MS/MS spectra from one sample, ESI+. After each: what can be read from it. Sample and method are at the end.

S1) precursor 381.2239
381.2240 Th, 100 <C19H34NaO6+ (precursor)>
254.2474 Th, 3
125.0151 Th, 3
121.1009 Th, 2 <C9H13+>
109.1011 Th, 3 <C8H13+>
95.0854 Th, 4 <C7H11+>
91.0541 Th, 11 <C7H7+>
81.0698 Th, 4 <C6H9+>
69.0698 Th, 3 <C5H9+>
58.0653 Th, 4
Assignment: Ion formula C19H34NaO6+; adduct and structure open. This ion alone may not settle the call. Estimated probability 0.90. RT 353 s.

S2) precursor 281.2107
281.2102 Th, 47 <C17H29O3+ (precursor)>
263.2002 Th, 100 <C17H27O2+ (H2O lost)>
109.1011 Th, 41 <C8H13+>
107.0854 Th, 31 <C8H11+>
95.0854 Th, 61 <C7H11+>
83.0854 Th, 51 <C6H11+>
81.0698 Th, 42 <C6H9+>
71.0855 Th, 33 <C5H11+>
69.0699 Th, 47 <C5H9+>
57.0701 Th, 38 <C4H9+>
Assignment: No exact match. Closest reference: FA 18:2;O3 ([M+H-2H2O]+ 293.2111), shifted by -12.0000 (-C). (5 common, 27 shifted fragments) Ion formula C17H29O3+. Treat the relationship as a lead only. RT 357 s.

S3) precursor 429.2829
325.2731 Th, 61 <C20H37O3+>
147.0649 Th, 54 <C6H11O4+>
129.0544 Th, 91 <C6H9O3+>
111.0439 Th, 100 <C6H7O2+>
109.1010 Th, 39 <C8H13+>
101.0596 Th, 83 <C5H9O2+>
95.0854 Th, 51 <C7H11+>
83.0854 Th, 43 <C6H11+>
81.0698 Th, 50 <C6H9+>
69.0699 Th, 46 <C5H9+>
Assignment: Ion formula C23H41O7+; adduct and structure open. Estimated probability 0.95. RT 357 s.

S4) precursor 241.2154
205.1947 Th, 85 <C15H25+ (2 H2O lost)>
135.1166 Th, 77
121.1010 Th, 72 <C9H13+>
97.1010 Th, 67 <C7H13+>
95.0854 Th, 79 <C7H11+>
83.0854 Th, 99 <C6H11+>
81.0698 Th, 79 <C6H9+>
71.0855 Th, 62 <C5H11+>
69.0699 Th, 100 <C5H9+>
57.0701 Th, 91 <C4H9+>
Assignment: Level 3: related to the [M+H-H2O]+ ion of 16-hydroxypalmitic acid, O=C(O)CCCCCCCCCCCCCCCO, with -CH2 (-14.0157 Da). 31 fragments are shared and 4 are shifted. Ion formula C15H29O2+. RT 358 s.

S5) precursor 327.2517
327.2529 Th, 87 <C19H35O4+ (precursor)>
271.2264 Th, 50 <C16H31O3+ (C3H4O lost)>
135.1167 Th, 37 <C10H15+>
123.1166 Th, 34 <C9H15+>
109.1011 Th, 71 <C8H13+>
97.1011 Th, 49 <C7H13+>
95.0854 Th, 100 <C7H11+>
83.0854 Th, 67 <C6H11+>
81.0698 Th, 72 <C6H9+>
69.0699 Th, 60 <C5H9+>
Assignment: Ion formula C19H35O4+; adduct and structure open. Estimated probability 1.00. RT 360 s.

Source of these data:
Source given for the study: built environment
Mass spectrometer: Q Exactive
This injection: surface location: stair_handrail; extract: 50% ethanol; material: metal surface swab; setting: research building; method: C18 positive ESI Q Exactive Plus
Project: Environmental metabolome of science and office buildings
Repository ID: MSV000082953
